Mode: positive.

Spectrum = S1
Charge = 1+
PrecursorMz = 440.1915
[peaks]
> (253.1219 1838)
> (257.1170 1780) <C16H17O3+>
> (271.1333 1713) <C17H19O3+>
> (281.1176 1681) <C18H17O3+>
> (295.1334 2339) <C19H19O3+>
> (297.1488 1981) <C19H21O3+>
> (299.1279 2761) <C18H19O4+>
> (313.1069 2190)
> (313.1438 3462) <C19H21O4+>
> (317.1395 1909) <C18H21O5+>
> (323.1279 1798) <C20H19O4+>
> (331.1179 2144) <C18H19O6+>
> (331.1552 1824) <C19H23O5+>
> (341.1011 1844)
> (341.1389 5791) <C20H21O5+ (CH9NO4 lost)>
> (345.1340 2001) <C19H21O6+ (C2H9NO3 lost)>
> (359.1116 2676)
> (359.1497 7349) <C20H23O6+ (CH7NO3 lost)>
> (363.1447 1874) <C19H23O7+ (C2H7NO2 lost)>
> (369.1334 3191) <C21H21O6+ (H9NO3 lost)>
> (377.1223 2712)
> (377.1609 3875) <C20H25O7+ (CH5NO2 lost)>
> (387.0983 2109)
> (387.1446 8188) <C21H23O7+ (2 H2O + NH3 lost)>
> (405.1162 4858)
> (405.1554 10000) <C21H25O8+ (H2O + NH3 lost)>
> (423.1227 2294)
> (423.1724 6743)
Assignment: Likely formula C21H26O9 ([M+NH4]+, ion C21H30NO9+). (p = 0.95). Retention time: 272 s.

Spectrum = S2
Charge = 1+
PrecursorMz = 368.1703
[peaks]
> (81.0705 5405) <C6H9+>
> (95.0861 1676) <C7H11+>
> (112.1124 1782)
> (126.1280 1560)
> (143.1543 1667)
> (188.0919 1489) <C8H14NO4+>
> (199.1121 1530) <C14H15O+>
> (214.2275 1780)
> (241.1220 2405)
> (243.1377 1663) <C16H19O2+>
> (245.1177 1740) <C15H17O3+>
> (259.1328 2128) <C16H19O3+>
> (269.1170 2374)
> (273.1122 1570) <C16H17O4+ (C2H9NO3 lost)>
> (287.1277 5371) <C17H19O4+ (CH7NO3 lost)>
> (297.2898 1979)
> (305.1017 1649)
> (305.1381 4917)
> (315.1227 4373) <C18H19O5+ (2 H2O + NH3 lost)>
> (315.1589 1755)
> (333.0965 2072)
> (333.1332 10000) <C18H21O6+ (H2O + NH3 lost)>
> (333.1699 2034)
> (350.1244 2168)
> (350.1600 2352) <C18H24NO6+ (H2O lost)>
> (351.1063 1898)
> (351.1440 9502) <C18H23O7+ (NH3 lost)>
> (368.1674 3540) <precursor>
Assignment: Composition C18H26NO7+; not identified further. (p = 1.00). Retention time: 273 s.

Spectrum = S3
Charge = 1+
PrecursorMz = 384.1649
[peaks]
> (114.0917 1864)
> (157.1011 1238) <C12H13+>
> (171.1167 1236) <C13H15+>
> (203.1065 1249) <C13H15O2+>
> (215.1067 1841) <C14H15O2+>
> (229.1224 1959) <C15H17O2+>
> (241.1230 1237) <C16H17O2+>
> (243.1015 1613) <C15H15O3+>
> (257.1174 2778) <C16H17O3+>
> (259.1329 1814) <C16H19O3+>
> (261.1125 1577) <C15H17O4+>
> (275.1279 2700) <C16H19O4+>
> (285.1123 2878) <C17H17O4+ (CH9NO4 lost)>
> (285.1484 1820)
> (289.1072 1398) <C16H17O5+ (C2H9NO3 lost)>
> (303.1230 6602) <C17H19O5+ (CH7NO3 lost)>
> (303.1590 2224)
> (307.1176 1398) <C16H19O6+ (C2H7NO2 lost)>
> (313.1070 1366) <C18H17O5+ (H9NO3 lost)>
> (313.1436 1200)
> (321.1329 5469)
> (331.1175 5381)
> (331.1545 3210)
> (349.1282 10000) <C18H21O7+ (H2O + NH3 lost)>
> (349.1658 3699)
> (367.1388 7148) <C18H23O8+ (NH3 lost)>
> (367.1766 1854)
> (384.1655 2018) <precursor>
Assignment: Likely formula C18H22O8 ([M+NH4]+, ion C18H26NO8+). (p = 0.97). Retention time: 273 s.

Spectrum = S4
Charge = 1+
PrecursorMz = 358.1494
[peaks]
> (100.0762 1455)
> (119.0858 1616) <C9H11+>
> (133.1013 1627)
> (189.0914 1666) <C12H13O2+>
> (203.1066 2032) <C13H15O2+>
> (205.1224 1675) <C13H17O2+>
> (213.0911 1377) <C14H13O2+>
> (215.1064 1615) <C14H15O2+>
> (217.0864 1699) <C13H13O3+>
> (217.1220 1686) <C14H17O2+>
> (231.1018 3064) <C14H15O3+>
> (231.1378 1829) <C15H19O2+>
> (233.1170 1622) <C14H17O3+>
> (249.1121 2961) <C14H17O4+>
> (259.0974 3284) <C15H15O4+ (CH9NO4 lost)>
> (259.1335 2847)
> (263.0921 1754) <C14H15O5+ (C2H9NO3 lost)>
> (277.1078 6196) <C15H17O5+ (CH7NO3 lost)>
> (277.1438 3396)
> (287.1283 2289)
> (295.1184 5269) <C15H19O6+ (CH5NO2 lost)>
> (295.1545 1411)
> (305.1024 4626) <C16H17O6+ (2 H2O + NH3 lost)>
> (305.1390 4805)
> (323.1130 10000) <C16H19O7+ (H2O + NH3 lost)>
> (323.1499 5288)
> (341.1234 5122) <C16H21O8+ (NH3 lost)>
> (341.1603 2849)
Assignment: Likely formula C16H20O8 ([M+NH4]+, ion C16H24NO8+). (p = 0.96). Retention time: 273 s.

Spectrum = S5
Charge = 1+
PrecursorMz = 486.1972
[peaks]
> (81.0707 2249) <C6H9+>
> (95.0496 1844) <C6H7O+>
> (123.0810 1868) <C8H11O+>
> (147.0802 1770) <C10H11O+>
> (189.0905 1814)
> (215.1070 1896) <C14H15O2+>
> (231.1010 1796)
> (245.1174 1786) <C15H17O3+>
> (269.1176 2032)
> (281.1180 1832)
> (283.1332 1848)
> (299.1294 2148)
> (327.1231 3076) <C19H19O5+>
> (341.1392 2925) <C20H21O5+>
> (345.1339 2876) <C19H21O6+>
> (359.1491 3406) <C20H23O6+>
> (369.1310 3398)
> (369.1738 2091)
> (373.1290 1934) <C20H21O7+>
> (387.1424 6440)
> (387.1826 1958)
> (391.1378 3176)
> (405.1565 7222) <C21H25O8+ (CH7NO3 lost)>
> (415.1332 4458)
> (423.1720 3552)
> (433.1488 7241)
> (451.1617 10000) <C22H27O10+ (H2O + NH3 lost)>
> (469.1757 2380)
Assignment: Likely formula C22H28O11 ([M+NH4]+, ion C22H32NO11+). (p = 0.95). Retention time: 274 s.

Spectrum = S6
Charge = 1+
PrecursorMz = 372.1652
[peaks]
> (173.0962 1362) <C12H13O+>
> (187.1118 1227) <C13H15O+>
> (189.0910 1153) <C12H13O2+>
> (203.1068 1624) <C13H15O2+>
> (217.1222 1628) <C14H17O2+>
> (227.1069 1261) <C15H15O2+>
> (229.1226 1599) <C15H17O2+>
> (231.1017 1976) <C14H15O3+>
> (245.1173 3374) <C15H17O3+>
> (247.1327 1375) <C15H19O3+>
> (249.1123 1600) <C14H17O4+>
> (259.0964 1063) <C15H15O4+>
> (263.1281 2673) <C15H19O4+>
> (273.1125 3735) <C16H17O4+ (CH9NO4 lost)>
> (273.1483 1589)
> (277.1075 1720) <C15H17O5+ (C2H9NO3 lost)>
> (291.1230 6587) <C16H19O5+ (CH7NO3 lost)>
> (291.1588 1697)
> (295.1179 1343) <C15H19O6+ (C2H7NO2 lost)>
> (301.1074 1798) <C17H17O5+ (H9NO3 lost)>
> (301.1437 1539)
> (309.1325 4846)
> (319.1177 5693) <C17H19O6+ (2 H2O + NH3 lost)>
> (319.1542 2751)
> (337.1283 10000) <C17H21O7+ (H2O + NH3 lost)>
> (337.1650 2639)
> (355.1387 5303) <C17H23O8+ (NH3 lost)>
> (355.1758 1017)
Assignment: Likely formula C17H22O8 ([M+NH4]+, ion C17H26NO8+). (p = 0.96). Retention time: 274 s.

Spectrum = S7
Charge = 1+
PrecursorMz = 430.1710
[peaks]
> (203.1068 1713) <C13H15O2+>
> (257.1169 2251)
> (261.1127 1760) <C15H17O4+>
> (275.1281 2230) <C16H19O4+>
> (285.1131 2068) <C17H17O4+>
> (285.1487 1737) <C18H21O3+>
> (287.1285 1729) <C17H19O4+>
> (289.1078 2239) <C16H17O5+>
> (289.1436 2061) <C17H21O4+>
> (303.1233 3850) <C17H19O5+>
> (303.1588 1823)
> (313.1071 1952) <C18H17O5+>
> (313.1437 2361)
> (317.1019 1705) <C17H17O6+>
> (321.1337 2683) <C17H21O6+>
> (331.1176 4780) <C18H19O6+ (CH9NO4 lost)>
> (331.1544 3860)
> (335.1125 2252)
> (349.1280 7197)
> (349.1658 3806)
> (359.1120 2542)
> (359.1497 3447)
> (367.1388 4531) <C18H23O8+ (CH5NO2 lost)>
> (377.1227 6689)
> (377.1609 4302)
> (395.1336 10000) <C19H23O9+ (H2O + NH3 lost)>
> (395.1724 3708)
> (413.1389 3369)
Assignment: Likely formula C19H24O10 ([M+NH4]+, ion C19H28NO10+). (p = 0.97). Retention time: 276 s.

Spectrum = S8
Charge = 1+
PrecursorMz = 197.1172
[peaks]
> (79.0549 312) <C6H7+>
> (81.0705 400) <C6H9+>
> (86.0969 223)
> (91.0548 746) <C7H7+>
> (93.0704 1472) <C7H9+>
> (95.0497 585) <C6H7O+>
> (95.0860 477) <C7H11+>
> (97.0653 227)
> (105.0703 1202) <C8H9+ (C3H8O3 lost)>
> (107.0859 4495) <C8H11+ (C3H6O3 lost)>
> (109.0652 645) <C7H9O+ (C4H8O2 lost)>
> (109.1016 630) <C8H13+ (C3H4O3 lost)>
> (119.0858 645) <C9H11+ (C2H6O3 lost)>
> (121.0651 583) <C8H9O+ (C3H8O2 lost)>
> (123.0443 316) <C7H7O2+ (C4H10O lost)>
> (123.0807 313) <C8H11O+ (C3H6O2 lost)>
> (123.1170 268) <C9H15+ (C2H2O3 lost)>
> (133.1013 4353)
> (135.1169 5547) <C10H15+ (CH2O3 lost)>
> (137.0598 826) <C8H9O2+ (C3H8O lost)>
> (137.0961 811) <C9H13O+ (C2H4O2 lost)>
> (151.0757 480) <C9H11O2+ (C2H6O lost)>
> (151.1117 778) <C10H15O+ (CH2O2 lost)>
> (161.0961 3245) <C11H13O+ (2 H2O lost)>
> (179.0736 348)
> (179.1067 10000) <C11H15O2+ (H2O lost)>
> (197.1173 7197) <precursor>
Assignment: Putatively Loliolide (C11H16O3, [M+H]+): C1(C)(C)CC(O)CC2(C)OC(=O)C=C12. Compound class: Organoheterocyclic compounds / Benzofurans. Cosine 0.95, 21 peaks. Retention time: 277 s.

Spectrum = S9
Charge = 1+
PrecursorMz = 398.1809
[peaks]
> (215.1070 1537) <C14H15O2+>
> (229.1222 1820) <C15H17O2+>
> (243.1380 1484) <C16H19O2+>
> (253.1229 1343) <C17H17O2+>
> (255.1388 1348) <C17H19O2+>
> (257.1169 1804)
> (271.1336 3020) <C17H19O3+>
> (273.1490 1570) <C17H21O3+>
> (275.1281 1655) <C16H19O4+>
> (281.1177 1172) <C18H17O3+>
> (289.1081 1163) <C16H17O5+>
> (289.1443 2269) <C17H21O4+>
> (299.1284 3892) <C18H19O4+ (CH9NO4 lost)>
> (303.1236 1952) <C17H19O5+ (C2H9NO3 lost)>
> (317.1023 1736) <C17H17O6+ (C2H11NO2 lost)>
> (317.1389 6177) <C18H21O5+ (CH7NO3 lost)>
> (321.1342 1246) <C17H21O6+ (C2H7NO2 lost)>
> (327.1232 2109) <C19H19O5+ (H9NO3 lost)>
> (335.1125 1870) <C17H19O7+ (C2H9NO lost)>
> (335.1497 3965) <C18H23O6+ (CH5NO2 lost)>
> (345.0967 1238)
> (345.1339 5459) <C19H21O6+ (2 H2O + NH3 lost)>
> (345.1709 1556)
> (363.1065 2224)
> (363.1443 10000) <C19H23O7+ (H2O + NH3 lost)>
> (363.1811 1224)
> (381.1169 1266)
> (381.1553 5986) <C19H25O8+ (NH3 lost)>
Assignment: Likely formula C19H24O8 ([M+NH4]+, ion C19H28NO8+). (p = 0.97). Retention time: 278 s.

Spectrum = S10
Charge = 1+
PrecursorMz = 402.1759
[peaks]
> (215.1068 2211) <C14H15O2+>
> (219.1014 1736) <C13H15O3+>
> (229.1227 1959) <C15H17O2+>
> (233.1171 1848) <C14H17O3+>
> (243.1017 1810) <C15H15O3+>
> (247.0968 1617)
> (257.1171 2610) <C16H17O3+>
> (259.1331 1611) <C16H19O3+>
> (261.1134 2856) <C15H17O4+>
> (275.1290 3545) <C16H19O4+>
> (279.1237 1980) <C15H19O5+>
> (285.1136 2159) <C17H17O4+>
> (289.1083 2101) <C16H17O5+>
> (293.1397 2396) <C16H21O5+>
> (303.1240 4878) <C17H19O5+ (CH9NO4 lost)>
> (303.1595 1760)
> (307.1189 2769) <C16H19O6+ (C2H9NO3 lost)>
> (321.0974 1920) <C16H17O7+ (C2H11NO2 lost)>
> (321.1347 8218) <C17H21O6+ (CH7NO3 lost)>
> (325.1281 2358)
> (331.1188 3159) <C18H19O6+ (H9NO3 lost)>
> (339.1454 5303) <C17H23O7+ (CH5NO2 lost)>
> (349.1295 7954) <C18H21O7+ (2 H2O + NH3 lost)>
> (349.1665 2534)
> (367.1013 1552)
> (367.1404 10000) <C18H23O8+ (H2O + NH3 lost)>
> (367.1768 1611)
> (385.1490 3350)
Assignment: Composition C18H28NO9+; not identified further. (p = 1.00). Retention time: 278 s.

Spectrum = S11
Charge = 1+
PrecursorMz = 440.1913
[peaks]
> (253.1234 1934)
> (267.1371 1644)
> (269.1188 1549)
> (271.1331 1858) <C17H19O3+>
> (295.1335 1886) <C19H19O3+>
> (297.1490 1847) <C19H21O3+>
> (299.1285 2839) <C18H19O4+>
> (313.1080 1902) <C18H17O5+>
> (313.1441 3206) <C19H21O4+>
> (323.1284 1851) <C20H19O4+>
> (327.1235 1647) <C19H19O5+>
> (331.1207 1858)
> (331.1553 1754) <C19H23O5+>
> (341.1389 5059) <C20H21O5+ (CH9NO4 lost)>
> (345.1339 1802) <C19H21O6+ (C2H9NO3 lost)>
> (359.1121 3293)
> (359.1498 6338) <C20H23O6+ (CH7NO3 lost)>
> (363.1450 1987) <C19H23O7+ (C2H7NO2 lost)>
> (369.1339 3003) <C21H21O6+ (H9NO3 lost)>
> (377.1226 3250)
> (377.1613 3594) <C20H25O7+ (CH5NO2 lost)>
> (387.1049 1959)
> (387.1445 6670) <C21H23O7+ (2 H2O + NH3 lost)>
> (405.1161 4487)
> (405.1554 10000) <C21H25O8+ (H2O + NH3 lost)>
> (423.1221 1570)
> (423.1713 6733)
> (440.1935 1835) <precursor>
Assignment: Likely formula C21H26O9 ([M+NH4]+, ion C21H30NO9+). (p = 0.96). Retention time: 278 s.

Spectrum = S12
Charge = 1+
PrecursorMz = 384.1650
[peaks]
> (213.1274 1346) <C15H17O+>
> (215.1068 1691) <C14H15O2+>
> (229.1225 1948) <C15H17O2+>
> (241.1225 1406) <C16H17O2+>
> (243.1015 1631) <C15H15O3+>
> (243.1382 1228) <C16H19O2+>
> (257.1175 2429) <C16H17O3+>
> (257.1536 1207) <C17H21O2+>
> (259.1331 1720) <C16H19O3+>
> (261.1125 1404) <C15H17O4+>
> (275.1280 2590) <C16H19O4+>
> (285.1123 3049) <C17H17O4+ (CH9NO4 lost)>
> (285.1486 1831)
> (287.1282 1194) <C17H19O4+ (CH7NO4 lost)>
> (289.1075 1570) <C16H17O5+ (C2H9NO3 lost)>
> (303.1231 5825) <C17H19O5+ (CH7NO3 lost)>
> (303.1589 2189)
> (307.1179 1284) <C16H19O6+ (C2H7NO2 lost)>
> (313.1070 1180) <C18H17O5+ (H9NO3 lost)>
> (313.1436 1570)
> (321.1335 5303) <C17H21O6+ (CH5NO2 lost)>
> (331.1173 4712)
> (331.1544 3184)
> (349.1282 10000) <C18H21O7+ (H2O + NH3 lost)>
> (349.1656 3896)
> (367.1388 6963) <C18H23O8+ (NH3 lost)>
> (367.1766 1808)
> (384.1660 1324) <precursor>
Assignment: Composition C18H26NO8+; not identified further. (p = 1.00). Retention time: 279 s.

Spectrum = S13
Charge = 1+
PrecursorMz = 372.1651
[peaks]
> (161.0962 1014) <C11H13O+>
> (189.0910 1008) <C12H13O2+>
> (191.1067 1002) <C12H15O2+>
> (199.1118 1028) <C14H15O+>
> (203.1066 1680) <C13H15O2+>
> (217.1221 1625) <C14H17O2+>
> (227.1073 1115) <C15H15O2+>
> (229.1228 1250) <C15H17O2+>
> (231.1019 1753) <C14H15O3+>
> (245.1172 2959) <C15H17O3+>
> (247.1330 1539) <C15H19O3+>
> (249.1120 1460) <C14H17O4+>
> (259.0967 1085) <C15H15O4+>
> (263.1284 2700) <C15H19O4+>
> (273.1125 3176) <C16H17O4+ (CH9NO4 lost)>
> (273.1483 1802)
> (277.1075 1453) <C15H17O5+ (C2H9NO3 lost)>
> (291.1231 6162) <C16H19O5+ (CH7NO3 lost)>
> (291.1591 1556)
> (295.1182 1359) <C15H19O6+ (C2H7NO2 lost)>
> (301.1071 1877) <C17H17O5+ (H9NO3 lost)>
> (301.1435 1366)
> (309.1330 5283)
> (319.1178 5444) <C17H19O6+ (2 H2O + NH3 lost)>
> (319.1544 2710)
> (337.1284 10000) <C17H21O7+ (H2O + NH3 lost)>
> (337.1649 2622)
> (355.1381 5366)
Assignment: Likely formula C17H22O8 ([M+NH4]+, ion C17H26NO8+). (p = 0.96). Retention time: 280 s.

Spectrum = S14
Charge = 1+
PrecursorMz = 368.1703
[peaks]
> (81.0705 1857) <C6H9+>
> (157.1010 1143) <C12H13+>
> (171.1170 1120) <C13H15+>
> (199.1117 1411) <C14H15O+>
> (213.1273 1201) <C15H17O+>
> (227.1073 1541) <C15H15O2+>
> (231.1377 1208) <C15H19O2+>
> (241.1225 2432) <C16H17O2+>
> (243.1382 1709) <C16H19O2+>
> (245.1168 1559)
> (259.1328 2351) <C16H19O3+>
> (269.1178 2666) <C17H17O3+ (CH9NO4 lost)>
> (273.1129 1302) <C16H17O4+ (C2H9NO3 lost)>
> (287.1284 5107) <C17H19O4+ (CH7NO3 lost)>
> (291.1234 1243) <C16H19O5+ (C2H7NO2 lost)>
> (305.1026 1384) <C16H17O6+ (C2H9NO lost)>
> (305.1390 4836) <C17H21O5+ (CH5NO2 lost)>
> (315.1231 4480) <C18H19O5+ (2 H2O + NH3 lost)>
> (315.1596 1373)
> (333.0970 2134)
> (333.1339 10000) <C18H21O6+ (H2O + NH3 lost)>
> (333.1706 1860)
> (350.1259 1343)
> (350.1609 3044) <C18H24NO6+ (H2O lost)>
> (351.1068 1501)
> (351.1447 9272) <C18H23O7+ (NH3 lost)>
> (351.1808 1174)
> (368.1724 3276) <precursor>
Assignment: Composition C18H26NO7+; not identified further. (p = 1.00). Retention time: 281 s.

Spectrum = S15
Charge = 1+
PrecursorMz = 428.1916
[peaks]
> (136.0760 2472)
> (215.1071 1743) <C14H15O2+>
> (241.1229 2018)
> (259.1331 1759) <C16H19O3+>
> (269.1175 2152) <C17H17O3+>
> (273.1127 2130)
> (283.1329 2238) <C18H19O3+>
> (287.1279 2515) <C17H19O4+>
> (301.1073 2305) <C17H17O5+>
> (301.1436 3120) <C18H21O4+>
> (311.1279 2363) <C19H19O4+>
> (315.1230 2131) <C18H19O5+>
> (319.1174 2079)
> (319.1545 1740) <C18H23O5+>
> (329.1387 5757) <C19H21O5+ (CH9NO4 lost)>
> (333.1339 2404) <C18H21O6+ (C2H9NO3 lost)>
> (347.1120 3091)
> (347.1494 7275) <C19H23O6+ (CH7NO3 lost)>
> (351.1441 2184) <C18H23O7+ (C2H7NO2 lost)>
> (357.1333 3840) <C20H21O6+ (H9NO3 lost)>
> (365.1223 3298)
> (365.1606 3450) <C19H25O7+ (CH5NO2 lost)>
> (375.1059 2593)
> (375.1440 7480) <C20H23O7+ (2 H2O + NH3 lost)>
> (393.1158 4404)
> (393.1548 10000) <C20H25O8+ (H2O + NH3 lost)>
> (411.1244 1930)
> (411.1718 4446)
Assignment: Composition C20H30NO9+; not identified further. (p = 1.00). Retention time: 282 s.

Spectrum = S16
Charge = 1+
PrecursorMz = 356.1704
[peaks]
> (93.0704 1355) <C7H9+>
> (159.1169 1469) <C12H15+>
> (173.0962 1326) <C12H13O+>
> (177.0910 1355) <C11H13O2+>
> (187.1117 1632) <C13H15O+>
> (201.0907 1335)
> (215.1066 2211) <C14H15O2+>
> (229.1221 3306) <C15H17O2+>
> (231.1379 2029) <C15H19O2+>
> (233.1172 1794) <C14H17O3+>
> (247.0964 1584) <C14H15O4+>
> (247.1327 2283) <C15H19O3+>
> (257.1174 3286) <C16H17O3+ (CH9NO4 lost)>
> (259.1336 1309) <C16H19O3+ (CH7NO4 lost)>
> (261.1130 1648) <C15H17O4+ (C2H9NO3 lost)>
> (275.0922 1653) <C15H15O5+ (C2H11NO2 lost)>
> (275.1283 6396) <C16H19O4+ (CH7NO3 lost)>
> (279.1234 1667) <C15H19O5+ (C2H7NO2 lost)>
> (285.1129 1743) <C17H17O4+ (H9NO3 lost)>
> (293.1028 1945) <C15H17O6+ (C2H9NO lost)>
> (293.1387 4612) <C16H21O5+ (CH5NO2 lost)>
> (303.1234 6172) <C17H19O5+ (2 H2O + NH3 lost)>
> (303.1588 1865)
> (321.0973 3103)
> (321.1339 10000) <C17H21O6+ (H2O + NH3 lost)>
> (321.1701 1937)
> (339.1071 1947)
> (339.1446 7627) <C17H23O7+ (NH3 lost)>
Assignment: Composition C17H26NO7+; not identified further. (p = 1.00). Retention time: 282 s.

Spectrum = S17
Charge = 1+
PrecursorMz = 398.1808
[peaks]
> (81.0705 2109) <C6H9+>
> (126.0914 1716)
> (229.1217 1790)
> (243.1018 1157)
> (243.1379 1458) <C16H19O2+>
> (253.1227 1204) <C17H17O2+>
> (255.1380 1125) <C17H19O2+>
> (257.1174 1473) <C16H17O3+>
> (271.1331 2878) <C17H19O3+>
> (273.1487 1433) <C17H21O3+>
> (275.1281 1572) <C16H19O4+>
> (289.1434 2162) <C17H21O4+>
> (299.1281 3701) <C18H19O4+ (CH9NO4 lost)>
> (303.1227 1533) <C17H19O5+ (C2H9NO3 lost)>
> (317.1019 1473) <C17H17O6+ (C2H11NO2 lost)>
> (317.1386 5747) <C18H21O5+ (CH7NO3 lost)>
> (321.1336 1217) <C17H21O6+ (C2H7NO2 lost)>
> (327.1227 1857) <C19H19O5+ (H9NO3 lost)>
> (335.1123 1825)
> (335.1494 3835) <C18H23O6+ (CH5NO2 lost)>
> (345.1335 5537) <C19H21O6+ (2 H2O + NH3 lost)>
> (345.1704 1455)
> (363.1059 2234)
> (363.1440 10000) <C19H23O7+ (H2O + NH3 lost)>
> (363.1810 1372)
> (381.1161 1320)
> (381.1548 5835) <C19H25O8+ (NH3 lost)>
> (398.1809 1125) <precursor>
Assignment: Likely formula C19H24O8 ([M+NH4]+, ion C19H28NO8+). (p = 0.98). Retention time: 284 s.

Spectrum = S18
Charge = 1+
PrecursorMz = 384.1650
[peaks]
> (171.1167 1255) <C13H15+>
> (213.1274 1348) <C15H17O+>
> (215.1071 1902) <C14H15O2+>
> (229.1226 2141) <C15H17O2+>
> (231.1381 1305) <C15H19O2+>
> (241.1225 1382) <C16H17O2+>
> (243.1022 1672) <C15H15O3+>
> (243.1382 1423) <C16H19O2+>
> (257.1176 2983) <C16H17O3+>
> (257.1536 1305) <C17H21O2+>
> (259.1335 1793) <C16H19O3+>
> (261.1128 1504) <C15H17O4+>
> (275.1283 3162) <C16H19O4+>
> (285.1128 3293) <C17H17O4+ (CH9NO4 lost)>
> (285.1489 2629)
> (289.1075 1509) <C16H17O5+ (C2H9NO3 lost)>
> (303.1234 6226) <C17H19O5+ (CH7NO3 lost)>
> (303.1594 3364)
> (313.1073 1549) <C18H17O5+ (H9NO3 lost)>
> (313.1441 1781)
> (321.1337 5864) <C17H21O6+ (CH5NO2 lost)>
> (331.1178 4980) <C18H19O6+ (2 H2O + NH3 lost)>
> (331.1548 4133)
> (349.1285 10000) <C18H21O7+ (H2O + NH3 lost)>
> (349.1658 4287)
> (367.1393 6782) <C18H23O8+ (NH3 lost)>
> (367.1768 2559)
> (384.1663 1663) <precursor>
Assignment: Composition C18H26NO8+; not identified further. (p = 1.00). Retention time: 285 s.

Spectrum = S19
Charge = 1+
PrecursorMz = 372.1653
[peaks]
> (159.1169 1008) <C12H15+>
> (173.0962 1076) <C12H13O+>
> (187.1116 1175) <C13H15O+>
> (201.1272 1111) <C14H17O+>
> (203.1064 1436) <C13H15O2+>
> (217.1218 1530)
> (227.1071 1108) <C15H15O2+>
> (229.1224 1046) <C15H17O2+>
> (231.1015 1761) <C14H15O3+>
> (245.1171 3010) <C15H17O3+>
> (247.1330 1284) <C15H19O3+>
> (249.1116 1417)
> (259.0967 1245) <C15H15O4+>
> (263.1277 2393) <C15H19O4+>
> (273.1127 3599) <C16H17O4+ (CH9NO4 lost)>
> (273.1482 1565)
> (277.1075 1683) <C15H17O5+ (C2H9NO3 lost)>
> (291.1230 5996) <C16H19O5+ (CH7NO3 lost)>
> (291.1588 1759)
> (295.1180 1464) <C15H19O6+ (C2H7NO2 lost)>
> (301.1071 1776) <C17H17O5+ (H9NO3 lost)>
> (301.1436 1429)
> (309.1330 5269)
> (319.1177 5293) <C17H19O6+ (2 H2O + NH3 lost)>
> (319.1542 2581)
> (337.1283 10000) <C17H21O7+ (H2O + NH3 lost)>
> (337.1649 3083)
> (355.1388 4861) <C17H23O8+ (NH3 lost)>
Assignment: Likely formula C17H22O8 ([M+NH4]+, ion C17H26NO8+). (p = 0.96). Retention time: 286 s.

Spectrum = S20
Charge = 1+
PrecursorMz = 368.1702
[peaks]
> (81.0706 1661) <C6H9+>
> (199.1118 1270) <C14H15O+>
> (203.1069 1214) <C13H15O2+>
> (213.1273 1299) <C15H17O+>
> (217.1229 1356) <C14H17O2+>
> (227.1067 1523) <C15H15O2+>
> (241.1222 2515) <C16H17O2+>
> (243.1382 1779) <C16H19O2+>
> (245.1173 1661) <C15H17O3+>
> (259.1330 2323) <C16H19O3+>
> (269.1174 2483) <C17H17O3+ (CH9NO4 lost)>
> (271.1331 1213) <C17H19O3+ (CH7NO4 lost)>
> (273.1125 1234) <C16H17O4+ (C2H9NO3 lost)>
> (287.1279 5107) <C17H19O4+ (CH7NO3 lost)>
> (291.1231 1637) <C16H19O5+ (C2H7NO2 lost)>
> (305.1385 4575) <C17H21O5+ (CH5NO2 lost)>
> (315.1230 4714) <C18H19O5+ (2 H2O + NH3 lost)>
> (315.1593 1697)
> (332.1519 1221)
> (333.0968 1730)
> (333.1336 10000) <C18H21O6+ (H2O + NH3 lost)>
> (333.1703 2216)
> (350.1255 1405)
> (350.1611 2208) <C18H24NO6+ (H2O lost)>
> (351.1069 1425)
> (351.1441 9067) <C18H23O7+ (NH3 lost)>
> (351.1811 1218)
> (368.1725 4011) <precursor>
Assignment: Composition C18H26NO7+; not identified further. (p = 1.00). Retention time: 287 s.

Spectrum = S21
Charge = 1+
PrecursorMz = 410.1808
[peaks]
> (79.0548 1217) <C6H7+>
> (81.0705 4946) <C6H9+>
> (93.0704 7261) <C7H9+>
> (98.0605 1716)
> (107.0859 2639) <C8H11+>
> (116.0710 2183)
> (135.1170 4258) <C10H15+>
> (140.0706 1335)
> (160.9783 1103)
> (176.0918 10000) <C7H14NO4+>
> (241.1223 1213) <C16H17O2+>
> (283.1329 1730) <C18H19O3+>
> (285.1490 994) <C18H21O3+>
> (287.1280 1190) <C17H19O4+>
> (301.1441 1693) <C18H21O4+>
> (311.1279 1881) <C19H19O4+ (CH9NO4 lost)>
> (311.1624 1244)
> (315.1226 1143)
> (329.1385 3586) <C19H21O5+ (CH7NO3 lost)>
> (339.1230 1121) <C20H19O5+ (H9NO3 lost)>
> (347.1495 2844) <C19H23O6+ (CH5NO2 lost)>
> (357.1333 3052) <C20H21O6+ (2 H2O + NH3 lost)>
> (374.2520 1384)
> (375.1060 1158)
> (375.1440 5757) <C20H23O7+ (H2O + NH3 lost)>
> (375.1819 1101)
> (393.1553 5249) <C20H25O8+ (NH3 lost)>
> (410.1823 1693) <precursor>
Assignment: Composition C20H28NO8+; not identified further. (p = 1.00). Retention time: 288 s.

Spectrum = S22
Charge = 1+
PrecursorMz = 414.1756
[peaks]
> (227.1066 1809) <C15H15O2+>
> (229.1220 1487) <C15H17O2+>
> (241.1224 1913) <C16H17O2+>
> (243.1381 1685) <C16H19O2+>
> (245.1169 1759) <C15H17O3+>
> (259.1332 1754) <C16H19O3+>
> (269.1177 2224) <C17H17O3+>
> (271.1334 1766) <C17H19O3+>
> (273.1127 2280) <C16H17O4+>
> (287.1284 3237) <C17H19O4+>
> (291.1235 1638) <C16H19O5+>
> (297.1128 1785) <C18H17O4+>
> (301.1078 1627) <C17H17O5+>
> (305.1390 2247) <C17H21O5+>
> (315.1232 4768) <C18H19O5+ (CH9NO4 lost)>
> (315.1595 2522)
> (319.1180 2333) <C17H19O6+ (C2H9NO3 lost)>
> (333.1338 7617) <C18H21O6+ (CH7NO3 lost)>
> (333.1703 1968)
> (337.1287 2008) <C17H21O7+ (C2H7NO2 lost)>
> (343.1176 2054) <C19H19O6+ (H9NO3 lost)>
> (343.1550 2671)
> (351.1443 5581) <C18H23O7+ (CH5NO2 lost)>
> (361.1284 6230) <C19H21O7+ (2 H2O + NH3 lost)>
> (361.1661 3350)
> (379.1389 10000) <C19H23O8+ (H2O + NH3 lost)>
> (379.1772 3315)
> (397.1481 5928)
Assignment: Likely formula C19H24O9 ([M+NH4]+, ion C19H28NO9+). (p = 0.97). Retention time: 289 s.

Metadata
Source given for the study: environmental samples
Instrument: Q Exactive
Preparation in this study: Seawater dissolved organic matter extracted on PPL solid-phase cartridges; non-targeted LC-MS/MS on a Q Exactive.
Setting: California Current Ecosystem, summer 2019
Extract: PPL solid-phase extraction
Material: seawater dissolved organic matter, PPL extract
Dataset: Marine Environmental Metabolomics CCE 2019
Keywords: Metabolomics, Dissolved Organic Matter, DOM, Environmental Metabolomics, California Current Ecosystem
